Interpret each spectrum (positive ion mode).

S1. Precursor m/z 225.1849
207.1743: 562 [C14H23O+]
207.1371: 300
207.1005: 256
189.1637: 931 [C14H21+]
165.0910: 293
151.1118: 244 [C10H15O+]
147.1168: 338 [C11H15+]
137.0961: 354 [C9H13O+]
135.0441: 281
133.1012: 467
123.1167: 405 [C9H15+]
123.0440: 451
121.1011: 229 [C9H13+]
119.0856: 455 [C9H11+]
111.1169: 235 [C8H15+]
109.1012: 738 [C8H13+]
107.0856: 357 [C8H11+]
105.0698: 231 [C8H9+]
97.1011: 568 [C7H13+]
95.0855: 999 [C7H11+]
93.0698: 364 [C7H9+]
83.0855: 635 [C6H11+]
81.0699: 799 [C6H9+]
71.0855: 245 [C5H11+]
69.0700: 702 [C5H9+]
67.0543: 457 [C5H7+]
57.0702: 358 [C4H9+]
55.0546: 364 [C4H7+]
Best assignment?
Composition C14H25O2+; not identified further. Estimated probability 1.00. RT 8 s.

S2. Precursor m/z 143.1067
143.1066: 999 [C8H15O2+ (precursor)]
125.0961: 409 [C8H13O+]
125.0596: 175
125.0233: 375
117.9797: 141
116.9719: 559
107.0856: 263 [C8H11+]
98.0601: 239
97.1012: 667 [C7H13+]
97.0649: 462 [C6H9O+]
97.0284: 243
85.0648: 176 [C5H9O+]
85.0285: 385 [C4H5O2+]
84.0808: 199
83.0855: 695 [C6H11+]
83.0491: 571 [C5H7O+]
81.0699: 337 [C6H9+]
79.0543: 314 [C6H7+]
73.0285: 937 [C3H5O2+]
72.0809: 135
71.0492: 300 [C4H7O+]
69.0700: 887 [C5H9+]
69.0336: 245 [C4H5O+]
67.0544: 156 [C5H7+]
57.0702: 190 [C4H9+]
57.0338: 160 [C3H5O+]
55.0546: 960 [C4H7+]
55.0182: 189 [C3H3O+]
Which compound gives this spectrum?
Formula only (level 4): ion C8H15O2+; adduct uncertain. RT 8 s.

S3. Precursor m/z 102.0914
102.0914: 999 [C5H12NO+ (precursor)]
97.0079: 11
85.0648: 73 [C5H9O+]
85.0284: 295
84.0808: 165 [C5H10N+]
84.0524: 29
84.0444: 19
83.0491: 158
75.0440: 31
74.0600: 55 [C3H8NO+]
73.0522: 31
73.0284: 11
67.0544: 30 [C5H7+]
60.0447: 81 [C2H6NO+]
59.0607: 107
59.0494: 94 [C3H7O+]
58.0735: 11
58.0654: 29 [C3H8N+]
57.0702: 478 [C4H9+]
57.0338: 83 [C3H5O+]
56.0579: 43
56.0498: 175 [C3H6N+]
55.0546: 282 [C4H7+]
55.0182: 14
Which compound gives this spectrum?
Composition C5H12NO+; not identified further. Estimated probability 1.00. RT 9 s.

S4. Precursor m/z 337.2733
337.2742: 854 [C21H37O3+ (precursor)]
319.2628: 184 [C21H35O2+]
263.2375: 223 [C18H31O+]
245.2262: 117 [C18H29+]
163.1482: 163 [C12H19+]
161.1321: 110 [C12H17+]
149.1326: 186 [C11H17+]
147.1167: 258 [C11H15+]
135.1169: 298 [C10H15+]
133.1014: 226 [C10H13+]
123.1167: 329 [C9H15+]
121.1012: 339 [C9H13+]
119.0856: 172 [C9H11+]
111.1169: 194 [C8H15+]
109.1013: 692 [C8H13+]
107.0855: 310 [C8H11+]
97.1012: 423 [C7H13+]
95.0855: 999 [C7H11+]
93.0699: 265 [C7H9+]
83.0856: 495 [C6H11+]
81.0698: 937 [C6H9+]
79.0543: 150 [C6H7+]
71.0857: 156 [C5H11+]
69.0699: 490 [C5H9+]
67.0544: 508 [C5H7+]
57.0702: 258 [C4H9+]
57.0338: 167 [C3H5O+]
55.0546: 244 [C4H7+]
What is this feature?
Composition C21H37O3+; not identified further. Estimated probability 1.00. RT 10 s.

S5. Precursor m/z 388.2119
388.2132: 237 [C22H30NO5+ (precursor)]
370.1994: 179
342.2067: 856 [C21H28NO3+]
324.1951: 379 [C21H26NO2+]
298.1797: 480 [C19H24NO2+]
245.1534: 87 [C16H21O2+]
201.1640: 148 [C15H21+]
199.1482: 999 [C15H19+]
198.0760: 97 [C9H12NO4+]
180.0655: 493 [C9H10NO3+]
173.1326: 884 [C13H17+]
164.0700: 88 [C9H10NO2+]
163.1478: 195 [C12H19+]
161.1327: 92 [C12H17+]
159.1169: 264 [C12H15+]
154.0498: 158 [C7H8NO3+]
152.0705: 519 [C8H10NO2+]
145.1011: 84 [C11H13+]
144.0654: 405 [C6H10NO3+]
138.0549: 313 [C7H8NO2+]
136.0390: 80 [C7H6NO2+]
126.0551: 215 [C6H8NO2+]
107.0854: 150 [C8H11+]
105.0700: 97 [C8H9+]
100.0393: 172 [C4H6NO2+]
95.0856: 193 [C7H11+]
81.0699: 213 [C6H9+]
69.0702: 80 [C5H9+]
Annotation?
Likely formula C22H29NO5 ([M+H]+, ion C22H30NO5+). Estimated probability 0.93. RT 10 s.

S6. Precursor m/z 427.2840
427.2834: 361 [C27H39O4+ (precursor)]
409.2683: 438
368.2668: 189
367.2626: 999 [C25H35O2+]
350.2559: 186
349.2520: 755 [C25H33O+]
285.1852: 213 [C19H25O2+]
267.1745: 366 [C19H23O+]
214.1078: 219
213.1268: 252 [C15H17O+]
185.1328: 178 [C14H17+]
161.1327: 211 [C12H17+]
159.1171: 179 [C12H15+]
149.1325: 213 [C11H17+]
147.1169: 168 [C11H15+]
145.1013: 214 [C11H13+]
135.1169: 244 [C10H15+]
133.1016: 220 [C10H13+]
121.1016: 233 [C9H13+]
109.1011: 234 [C8H13+]
109.0650: 186 [C7H9O+]
107.0857: 216 [C8H11+]
95.0856: 446 [C7H11+]
83.0855: 328 [C6H11+]
81.0699: 461 [C6H9+]
69.9999: 175
69.0700: 902 [C5H9+]
57.0703: 208 [C4H9+]
Identity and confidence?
Composition C27H39O4+; not identified further. Estimated probability 1.00. RT 10 s.

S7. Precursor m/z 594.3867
594.3847: 208 [C30H52N5O7+ (precursor)]
481.3046: 270
467.2853: 125
453.3077: 444 [C23H41N4O5+]
439.2909: 213
368.2556: 98
340.2226: 120 [C17H30N3O4+]
326.2078: 32
283.1656: 41 [C14H23N2O4+]
271.1649: 137 [C13H23N2O4+]
255.1698: 44 [C13H23N2O3+]
212.1282: 103 [C11H18NO3+]
199.1436: 29 [C10H19N2O2+]
195.1220: 37
194.1176: 999 [C11H16NO2+]
186.1126: 44 [C9H16NO3+]
183.1508: 30
182.1181: 34 [C10H16NO2+]
175.1075: 180 [C7H15N2O3+]
157.0972: 334 [C7H13N2O2+]
143.0819: 37
114.0550: 465 [C5H8NO2+]
100.1119: 52
86.0965: 50 [C5H12N+]
86.0600: 143 [C4H8NO+]
71.0848: 40
70.0652: 36 [C4H8N+]
58.0655: 172 [C3H8N+]
Annotation?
Level 3: C30H51N5O7 | [M+H]+ | Destruxin B or isomer | CCC(C)C1NC(=O)C2CCCN2C(=O)C(CC(C)C)OC(=O)CCNC(=O)C(C)N(C)C(=O)C(C(C)C)N(C)C1=O. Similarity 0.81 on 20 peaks. RT 10 s.

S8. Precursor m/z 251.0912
251.0901: 601 [C13H15O5+ (precursor)]
233.2259: 307
233.1535: 277
233.0807: 999 [C13H13O4+]
223.0598: 250 [C11H11O5+]
209.0445: 321 [C10H9O5+]
205.0859: 866 [C12H13O3+]
201.0548: 318 [C12H9O3+]
191.0704: 717 [C11H11O3+]
189.0908: 237 [C12H13O2+]
177.0911: 537 [C11H13O2+]
173.0597: 311 [C11H9O2+]
149.1326: 276
145.1010: 230 [C11H13+]
145.0648: 238 [C10H9O+]
135.1168: 529 [C10H15+]
131.0852: 227 [C10H11+]
121.1011: 614 [C9H13+]
109.1011: 456
107.0856: 366 [C8H11+]
97.1011: 371
95.0855: 797 [C7H11+]
93.0699: 418 [C7H9+]
83.0855: 592 [C6H11+]
83.0492: 219 [C5H7O+]
81.0699: 820 [C6H9+]
69.0700: 368 [C5H9+]
67.0543: 458 [C5H7+]
What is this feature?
Likely formula C13H14O5 ([M+H]+, ion C13H15O5+). Estimated probability 0.77. RT 10 s.
Chance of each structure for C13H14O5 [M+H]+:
  Citrinin, CC1=C2C(=COC(C)C2C)C(=O)C(C(=O)O)=C1O, p=0.17
  something else, p=0.83

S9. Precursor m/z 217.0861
217.0858: 999 [C13H13O3+ (precursor)]
199.1480: 39
199.0136: 37
189.0908: 141 [C12H13O2+]
189.0547: 56 [C11H9O3+]
185.0597: 98 [C12H9O2+]
175.0752: 139 [C11H11O2+]
174.1018: 75
174.0672: 62 [C11H10O2+•]
171.1164: 41
161.1319: 39
161.0959: 103 [C11H13O+]
161.0594: 51 [C10H9O2+]
159.1168: 45
157.0647: 38 [C11H9O+]
147.1167: 36
129.0699: 37 [C10H9+]
119.0855: 52 [C9H11+]
111.0441: 38 [C6H7O2+]
109.1012: 38
107.0854: 36
105.0699: 61 [C8H9+]
95.0855: 39
91.0542: 41 [C7H7+]
81.0699: 36 [C6H9+]
73.0285: 55 [C3H5O2+]
62.0603: 85
57.0703: 37
Annotation?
Composition C13H13O3+; not identified further. Estimated probability 1.00. RT 11 s.

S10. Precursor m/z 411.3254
411.3207: 443 [C28H43O2+ (precursor)]
269.1895: 289 [C19H25O+]
214.1065: 254
191.1065: 164 [C12H15O2+]
182.1171: 183
159.1167: 128 [C12H15+]
157.1007: 79 [C12H13+]
149.1331: 121 [C11H17+]
145.1012: 174 [C11H13+]
135.1169: 151 [C10H15+]
133.1014: 74 [C10H13+]
125.1325: 77 [C9H17+]
123.1166: 154 [C9H15+]
121.1009: 120 [C9H13+]
119.0855: 129 [C9H11+]
109.1010: 229 [C8H13+]
109.0648: 182 [C7H9O+]
107.0854: 188 [C8H11+]
105.0699: 73 [C8H9+]
97.1011: 76 [C7H13+]
97.0652: 223 [C6H9O+]
95.0854: 244 [C7H11+]
93.0697: 126 [C7H9+]
83.0854: 389 [C6H11+]
81.0700: 271 [C6H9+]
69.0699: 999 [C5H9+]
57.0702: 294 [C4H9+]
55.0545: 78 [C4H7+]
Annotation?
Composition C28H43O2+; not identified further. Estimated probability 1.00. RT 12 s.

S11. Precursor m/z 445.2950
445.2936: 999 [C27H41O5+ (precursor)]
428.2837: 159
427.2839: 719 [C27H39O4+]
409.2725: 596 [C27H37O3+]
391.2636: 280 [C27H35O2+]
369.2415: 261 [C24H33O3+]
360.0288: 197
359.0279: 390
351.2318: 176 [C24H31O2+]
297.2204: 281 [C21H29O+]
285.1847: 665 [C19H25O2+]
267.1752: 508
167.0554: 151
161.1323: 303 [C12H17+]
161.0960: 105 [C11H13O+]
159.1166: 104 [C12H15+]
147.1167: 161 [C11H15+]
133.1010: 159 [C10H13+]
121.1013: 175 [C9H13+]
113.0600: 356 [C6H9O2+]
109.1010: 193 [C8H13+]
107.0857: 190 [C8H11+]
105.0702: 165 [C8H9+]
95.0854: 279 [C7H11+]
91.0573: 526
85.0649: 364 [C5H9O+]
81.0700: 200 [C6H9+]
69.0700: 228 [C5H9+]
Which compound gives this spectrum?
Composition C27H41O5+; not identified further. Estimated probability 1.00. RT 12 s.

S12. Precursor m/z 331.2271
331.2264: 774 [C21H31O3+ (precursor)]
313.2739: 506
313.2162: 431 [C21H29O2+]
295.2054: 347 [C21H27O+]
189.1637: 163 [C14H21+]
147.1168: 175 [C11H15+]
141.0547: 281 [C7H9O3+]
135.1168: 244 [C10H15+]
133.1012: 227 [C10H13+]
123.1167: 231 [C9H15+]
123.0442: 318 [C7H7O2+]
121.1011: 234 [C9H13+]
119.0857: 184 [C9H11+]
109.1011: 999 [C8H13+]
107.0855: 338 [C8H11+]
105.0700: 166 [C8H9+]
97.1013: 240 [C7H13+]
97.0649: 152 [C6H9O+]
95.0855: 908 [C7H11+]
95.0491: 347 [C6H7O+]
93.0700: 222 [C7H9+]
85.1013: 544 [C6H13+]
83.0856: 486 [C6H11+]
81.0700: 654 [C6H9+]
71.0856: 806 [C5H11+]
69.0701: 380 [C5H9+]
67.0544: 316 [C5H7+]
57.0702: 976 [C4H9+]
Identity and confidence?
Composition C21H31O3+; not identified further. Estimated probability 1.00. RT 13 s.

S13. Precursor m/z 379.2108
361.1993: 90
343.2254: 211
199.1488: 103 [C15H19+]
189.1638: 207 [C14H21+]
187.1484: 190 [C14H19+]
161.1318: 95 [C12H17+]
159.1168: 372 [C12H15+]
157.1013: 119 [C12H13+]
149.1324: 109 [C11H17+]
147.1168: 230 [C11H15+]
145.1014: 237 [C11H13+]
133.1011: 191 [C10H13+]
125.1327: 108 [C9H17+]
123.1170: 101 [C9H15+]
123.0443: 202 [C7H7O2+]
121.1013: 288 [C9H13+]
119.0857: 260 [C9H11+]
109.1012: 428 [C8H13+]
107.0854: 253 [C8H11+]
97.1015: 109 [C7H13+]
95.0855: 554 [C7H11+]
95.0493: 115 [C6H7O+]
93.0699: 213 [C7H9+]
83.0855: 348 [C6H11+]
81.0699: 614 [C6H9+]
69.0700: 999 [C5H9+]
67.0544: 249 [C5H7+]
57.0702: 211 [C4H9+]
What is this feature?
Formula C21H30O6 ([M+H]+), rings plus double bonds: 7. No structure assigned. RT 13 s.

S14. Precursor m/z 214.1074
214.1073: 177 [C10H16NO4+ (precursor)]
173.1003: 44
172.0967: 999 [C8H14NO3+]
154.0862: 23
149.9404: 33
144.1018: 21
129.0910: 25
102.0186: 29
86.0964: 101 [C5H12N+]
85.0648: 63 [C5H9O+]
81.0699: 20
57.0702: 105 [C4H9+]
Best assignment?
Composition C10H16NO4+; not identified further. May be an in-source fragment. Estimated probability 1.00. RT 14 s.

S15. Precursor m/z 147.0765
147.0762: 47 [C5H11N2O3+ (precursor)]
131.0534: 30
130.0862: 150
130.0499: 768 [C5H8NO3+]
102.0550: 166 [C4H8NO2+]
101.0710: 56 [C4H9N2O+]
87.0440: 21
85.0476: 24
84.0808: 307
84.0444: 999 [C4H6NO+]
What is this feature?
Level 2: Glutamine | C5H10N2O3 | [M+H]+ | N=C(O)CCC(N)C(=O)O. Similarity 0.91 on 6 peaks. RT 15 s.

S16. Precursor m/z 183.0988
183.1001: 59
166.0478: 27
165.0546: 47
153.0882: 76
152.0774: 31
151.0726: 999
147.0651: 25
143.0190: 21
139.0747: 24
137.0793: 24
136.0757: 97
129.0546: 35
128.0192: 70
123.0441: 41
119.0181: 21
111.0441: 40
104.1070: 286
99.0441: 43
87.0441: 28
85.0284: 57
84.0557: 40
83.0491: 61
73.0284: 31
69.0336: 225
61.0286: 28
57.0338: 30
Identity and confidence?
Composition C6H11N6O+; not identified further. May be an in-source fragment. Estimated probability 0.90. RT 16 s.

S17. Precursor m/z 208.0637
208.0638: 51 [C7H14NO4S+ (precursor)]
191.0701: 39
190.0525: 26
185.9742: 74
183.9761: 25
167.9637: 78
167.0701: 150
166.0531: 96 [C5H12NO3S+]
165.9654: 30
151.0389: 228
149.0597: 43
149.0242: 32
148.0755: 25
145.0692: 29
144.0655: 999 [C6H10NO3+]
129.0546: 43 [C6H9O3+]
123.9738: 84
120.0808: 34
102.0550: 35
98.0600: 284 [C5H8NO+]
86.0600: 66 [C4H8NO+]
85.0284: 40 [C4H5O2+]
84.9596: 37
83.0491: 41 [C5H7O+]
75.0263: 28
74.0236: 53 [C2H4NO2+]
69.0336: 55 [C4H5O+]
56.0498: 70 [C3H6N+]
Identity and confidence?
Likely formula C7H13NO4S ([M+H]+, ion C7H14NO4S+). Likely class: Carboxylic acids and derivatives. Estimated probability 0.98. RT 22 s.
Chance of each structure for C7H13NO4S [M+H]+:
  N-Acetylmethionine sulfoxide, CC(=O)NC(CCS(C)=O)C(=O)O, p=0.46
  something else, p=0.54

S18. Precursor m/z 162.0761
162.0756: 87 [C6H12NO4+ (precursor)]
145.0659: 65
144.0655: 999 [C6H10NO3+]
139.9684: 86
135.0805: 58
133.0649: 63
126.0550: 182 [C6H8NO2+]
121.9579: 251
120.0806: 116
120.0656: 101 [C4H10NO3+]
119.0178: 67
117.0695: 83
116.0706: 169 [C5H10NO2+]
107.0491: 44
105.0699: 93
103.0390: 165 [C4H7O3+]
102.0550: 531 [C4H8NO2+]
91.0541: 48
90.0550: 187 [C3H8NO2+]
85.0284: 43 [C4H5O2+]
84.9597: 66
84.0444: 92 [C4H6NO+]
79.0543: 54
74.0601: 118 [C3H8NO+]
72.0444: 127 [C3H6NO+]
70.0652: 158 [C4H8N+]
60.0810: 119 [C3H10N+]
55.0182: 51 [C3H3O+]
What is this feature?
Likely formula C6H11NO4 ([M+H]+, ion C6H12NO4+). Estimated probability 0.89. RT 23 s.

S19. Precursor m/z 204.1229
204.1229: 396 [C9H18NO4+ (precursor)]
186.0760: 117
181.9789: 97
168.0655: 159
163.9682: 132
159.1126: 35
145.0495: 140 [C6H9O4+]
144.1018: 30
144.0654: 41 [C6H10NO3+]
142.0499: 34
140.0705: 263 [C7H10NO2+]
138.0550: 115 [C7H8NO2+]
127.0390: 33
126.0550: 46 [C6H8NO2+]
119.9786: 60
118.0862: 43 [C5H12NO2+]
118.0321: 58
109.0284: 35
102.0914: 29
90.0550: 38
87.0997: 99
87.0440: 40 [C4H7O2+]
86.0964: 999 [C5H12N+]
86.0600: 233 [C4H8NO+]
85.0284: 720 [C4H5O2+]
69.0700: 34
60.0810: 140 [C3H10N+]
60.0446: 66 [C2H6NO+]
What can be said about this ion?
Composition C9H18NO4+; not identified further. Estimated probability 1.00. RT 24 s.

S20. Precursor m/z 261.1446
261.1451: 124 [C11H21N2O5+ (precursor)]
243.0649: 28
233.0810: 25
219.0649: 29
217.0858: 56
215.0701: 23
205.0859: 73
187.0753: 24
177.0909: 82
148.0603: 207 [C5H10NO4+]
147.0763: 31 [C5H11N2O3+]
130.0499: 45 [C5H8NO3+]
128.0706: 53
114.0549: 31
87.0997: 27
86.0964: 999 [C5H12N+]
84.0808: 78 [C5H10N+]
69.0700: 24 [C5H9+]
Best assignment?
Level 3: C11H20N2O5 | [M+H]+ | Leu-Glu or isomer | CC(C)CC(N)C(=O)NC(CCC(=O)O)C(=O)O. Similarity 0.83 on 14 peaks. RT 26 s.

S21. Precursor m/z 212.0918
212.0920: 127 [C10H14NO4+ (precursor)]
195.0768: 340
194.0946: 75
194.0812: 199 [C10H12NO3+]
194.0424: 25
170.0810: 172 [C8H12NO3+]
165.0658: 298
153.0751: 107
152.0705: 999 [C8H10NO2+]
151.0867: 25
151.0734: 51
140.0705: 69 [C7H10NO2+]
140.0342: 26
139.0391: 28
134.0600: 115 [C8H8NO+]
132.0570: 75
128.0342: 79 [C5H6NO3+]
127.9693: 29
125.0710: 84
125.0599: 29
119.0729: 40
112.0393: 36
95.0491: 25
85.0647: 89 [C5H9O+]
81.0699: 28
81.0335: 25
70.0652: 83 [C4H8N+]
57.0702: 554 [C4H9+]
Best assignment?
Composition C10H14NO4+; not identified further. Estimated probability 0.99. RT 27 s.

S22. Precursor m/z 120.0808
120.0807: 999 [C8H10N+ (precursor)]
118.0650: 5
104.0573: 9
103.0541: 179 [C8H7+]
95.0490: 6
93.0698: 84 [C7H9+]
92.0494: 71 [C6H6N+]
91.0542: 44 [C7H7+]
79.0542: 11 [C6H7+]
74.0600: 9
65.0387: 21 [C5H5+]
Best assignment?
Composition C8H10N+; not identified further. Estimated probability 1.00. RT 28 s.

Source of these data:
Source: Alternaria
Instrument: Q Exactive
Time: 3 weeks
Material: fungal culture extract
Extract: ethyl acetate
Method: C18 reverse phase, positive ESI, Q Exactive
Project: Chemical and Genetic Fungal Diversity
